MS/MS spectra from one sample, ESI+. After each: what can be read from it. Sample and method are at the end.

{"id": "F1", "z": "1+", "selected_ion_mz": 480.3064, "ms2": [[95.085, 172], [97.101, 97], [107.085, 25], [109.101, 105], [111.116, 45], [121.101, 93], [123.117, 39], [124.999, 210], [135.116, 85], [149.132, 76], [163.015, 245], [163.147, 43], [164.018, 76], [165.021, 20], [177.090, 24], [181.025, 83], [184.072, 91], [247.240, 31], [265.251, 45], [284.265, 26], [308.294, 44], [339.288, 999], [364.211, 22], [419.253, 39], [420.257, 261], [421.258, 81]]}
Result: Ion formula C23H47NO7P+; adduct and structure open. tR 18.0 min.
Peak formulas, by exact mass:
  95.085: C7H11+
  97.101: C7H13+
  109.101: C8H13+
  111.116: C8H15+
  121.101: C9H13+
  124.999: C2H6O4P+
  135.116: C10H15+
  149.132: C11H17+
  163.015: C5H8O4P+
  163.147: C12H19+
  181.025: C5H10O5P+
  184.072: C5H15NO4P+
  265.251: C18H33O+
  308.294: C20H38NO+
  339.288: C21H39O3+

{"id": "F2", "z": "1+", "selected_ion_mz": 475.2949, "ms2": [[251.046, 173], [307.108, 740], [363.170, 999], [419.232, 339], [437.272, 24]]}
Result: C28H44O4P+; most likely C28H43O4P as [M+H]+. No structure assigned. tR 18.1 min.
Peak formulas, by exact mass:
  251.046: C12H12O4P+
  307.108: C16H20O4P+
  363.170: C20H28O4P+
  419.232: C24H36O4P+ loss of C4H8
Possible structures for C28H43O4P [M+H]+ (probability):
  bis(2,4-ditert-butylphenyl) hydrogen phosphate, CC(C)(C)c1ccc(OP(=O)(O)Oc2ccc(C(C)(C)C)cc2C(C)(C)C)c(C(C)(C)C)c1: 0.36
  none of these: 0.64

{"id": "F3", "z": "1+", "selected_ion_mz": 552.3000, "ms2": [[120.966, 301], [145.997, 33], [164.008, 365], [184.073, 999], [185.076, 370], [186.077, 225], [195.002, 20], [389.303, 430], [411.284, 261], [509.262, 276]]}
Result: Ion formula C27H48NNaO7P+; adduct and structure open. tR 18.2 min.
Peak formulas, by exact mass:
  164.008: C2H8NNaO4P+
  389.303: C25H41O3+
  411.284: C25H40NaO3+
  509.262: C25H43NaO7P+ loss of C2H5N

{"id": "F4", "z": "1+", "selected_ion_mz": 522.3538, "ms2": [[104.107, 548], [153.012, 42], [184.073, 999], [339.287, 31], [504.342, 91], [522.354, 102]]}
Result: LPC 18:1, C26H52NO7P, [M+H]+; lysophosphatidylcholine by its class-specific fragments. tR 18.5 min.
Peak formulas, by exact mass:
  104.107: C5H14NO+
  184.073: C5H15NO4P+
  504.342: C26H51NO6P+ loss of H2O
  522.354: C26H53NO7P+ precursor

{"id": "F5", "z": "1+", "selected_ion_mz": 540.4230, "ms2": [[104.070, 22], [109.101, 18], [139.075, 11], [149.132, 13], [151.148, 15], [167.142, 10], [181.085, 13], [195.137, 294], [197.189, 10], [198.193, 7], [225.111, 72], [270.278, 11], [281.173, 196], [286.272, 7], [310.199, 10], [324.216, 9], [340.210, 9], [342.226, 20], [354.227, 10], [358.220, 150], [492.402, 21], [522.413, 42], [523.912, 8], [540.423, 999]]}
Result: Best ion formula, uncertain: C31H58NO6+. tR 19.0 min.
Peak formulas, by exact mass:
  104.070: C4H10NO2+
  109.101: C8H13+
  149.132: C11H17+
  151.148: C11H19+
  181.085: C10H13O3+
  195.137: C12H19O2+
  225.111: C12H17O4+
  281.173: C16H25O4+
  342.226: C18H32NO5+
  358.220: C18H32NO6+
  492.402: C30H54NO4+ loss of CH4O2
  522.413: C31H56NO5+ loss of H2O
  540.423: C31H58NO6+ precursor

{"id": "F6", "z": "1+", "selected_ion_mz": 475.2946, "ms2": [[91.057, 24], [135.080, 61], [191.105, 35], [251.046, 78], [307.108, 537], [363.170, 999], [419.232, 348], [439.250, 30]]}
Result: C28H44O4P+; most likely C28H43O4P as [M+H]+. No structure assigned. Class: Organic phosphoric acids and derivatives. tR 19.1 min.
Peak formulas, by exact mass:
  135.080: C9H11O+
  251.046: C12H12O4P+
  307.108: C16H20O4P+
  363.170: C20H28O4P+
  419.232: C24H36O4P+ loss of C4H8
Possible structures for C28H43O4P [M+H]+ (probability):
  bis(2,4-ditert-butylphenyl) hydrogen phosphate, CC(C)(C)c1ccc(OP(=O)(O)Oc2ccc(C(C)(C)C)cc2C(C)(C)C)c(C(C)(C)C)c1: 0.35
  none of these: 0.65

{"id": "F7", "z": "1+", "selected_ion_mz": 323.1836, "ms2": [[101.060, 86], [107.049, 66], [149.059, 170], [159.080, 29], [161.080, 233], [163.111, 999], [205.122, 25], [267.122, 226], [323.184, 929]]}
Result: Best ion formula, uncertain: C18H27O5+. tR 19.4 min.
Peak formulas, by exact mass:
  101.060: C5H9O2+
  107.049: C7H7O+
  149.059: C9H9O2+
  161.080: C7H13O4+
  163.111: C11H15O+
  267.122: C14H19O5+ loss of C4H8
  323.184: C18H27O5+ precursor
Possible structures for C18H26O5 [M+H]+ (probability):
  CC(C)(C)c1cc(CCC(=O)OCC2(CO)COC2)ccc1O (in silico): 0.14
  none of these: 0.86

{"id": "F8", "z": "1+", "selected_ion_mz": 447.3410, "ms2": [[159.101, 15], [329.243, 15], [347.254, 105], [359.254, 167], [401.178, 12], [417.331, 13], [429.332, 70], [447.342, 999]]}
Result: Ion C23H47N2O6+; neutral C23H46N2O6, RDBE 2; structure open. tR 19.7 min.
Peak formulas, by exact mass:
  159.101: C8H15O3+
  329.243: C17H33N2O4+
  347.254: C17H35N2O5+
  359.254: C18H35N2O5+ loss of C5H12O
  417.331: C22H45N2O5+ loss of CH2O
  429.332: C23H45N2O5+ loss of H2O
  447.342: C23H47N2O6+ precursor

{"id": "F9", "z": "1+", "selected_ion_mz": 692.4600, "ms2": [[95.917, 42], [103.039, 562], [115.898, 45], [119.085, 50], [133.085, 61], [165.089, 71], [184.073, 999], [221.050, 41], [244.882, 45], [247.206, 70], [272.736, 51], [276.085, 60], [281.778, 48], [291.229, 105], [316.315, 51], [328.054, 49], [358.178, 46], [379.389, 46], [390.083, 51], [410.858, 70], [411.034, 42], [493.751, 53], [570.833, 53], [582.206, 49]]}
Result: Precursor ion composition C39H67NO7P+; no structure assigned. tR 19.8 min.
Peak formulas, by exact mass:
  103.039: C4H7O3+
  119.085: C9H11+
  165.089: C10H13O2+
  184.073: C5H15NO4P+
  247.206: C17H27O+
  358.178: C24H24NO2+

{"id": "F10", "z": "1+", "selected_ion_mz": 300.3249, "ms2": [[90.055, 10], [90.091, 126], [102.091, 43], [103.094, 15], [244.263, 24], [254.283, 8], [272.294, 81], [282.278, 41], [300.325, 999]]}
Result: Ion formula C19H42NO+; adduct and structure open. tR 20.1 min.
Peak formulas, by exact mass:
  90.091: C4H12NO+
  102.091: C5H12NO+
  244.263: C15H34NO+ loss of C4H8
  254.283: C17H36N+ loss of C2H6O
  272.294: C17H38NO+ loss of C2H4
  300.325: C19H42NO+ precursor

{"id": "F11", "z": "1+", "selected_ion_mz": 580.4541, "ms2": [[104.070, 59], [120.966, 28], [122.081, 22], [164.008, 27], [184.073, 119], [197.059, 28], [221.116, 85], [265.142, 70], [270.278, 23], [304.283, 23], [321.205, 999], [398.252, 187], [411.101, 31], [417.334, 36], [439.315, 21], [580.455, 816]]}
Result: Ion C34H62NO6+; neutral C34H61NO6, RDBE 5; structure open. tR 20.9 min.
Peak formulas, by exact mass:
  104.070: C4H10NO2+
  184.073: C9H12O4+•
  221.116: C13H17O3+
  265.142: C15H21O4+
  321.205: C19H29O4+
  398.252: C21H36NO6+
  580.455: C34H62NO6+ precursor

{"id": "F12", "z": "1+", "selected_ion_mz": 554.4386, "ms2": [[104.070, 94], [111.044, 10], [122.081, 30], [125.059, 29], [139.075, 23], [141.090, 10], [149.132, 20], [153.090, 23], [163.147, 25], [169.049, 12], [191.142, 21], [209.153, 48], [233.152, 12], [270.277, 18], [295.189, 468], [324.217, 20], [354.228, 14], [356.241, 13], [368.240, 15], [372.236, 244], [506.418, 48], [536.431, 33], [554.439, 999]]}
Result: Ion formula C32H60NO6+; adduct and structure open. tR 21.0 min.
Peak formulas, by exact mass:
  104.070: C4H10NO2+
  122.081: C4H12NO3+
  125.059: C7H9O2+
  139.075: C8H11O2+
  149.132: C11H17+
  153.090: C9H13O2+
  163.147: C12H19+
  191.142: C13H19O+
  209.153: C13H21O2+
  295.189: C17H27O4+
  324.217: C18H30NO4+
  372.236: C19H34NO6+
  506.418: C31H56NO4+ loss of CH4O2
  536.431: C32H58NO5+ loss of H2O
  554.439: C32H60NO6+ precursor

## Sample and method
Organism: Homo sapiens
MS platform: LTQ Orbitrap Velos
Preparation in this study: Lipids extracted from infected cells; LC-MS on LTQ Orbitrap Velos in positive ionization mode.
Sample: treatment: mock infection; method: lipidomics, positive ionization, LTQ Orbitrap Velos; dose: MOI 5; time: 24 h post-infection; strain: 2B4; material: cells
Dataset: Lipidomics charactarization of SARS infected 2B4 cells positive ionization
Keywords: proteomics
Accession: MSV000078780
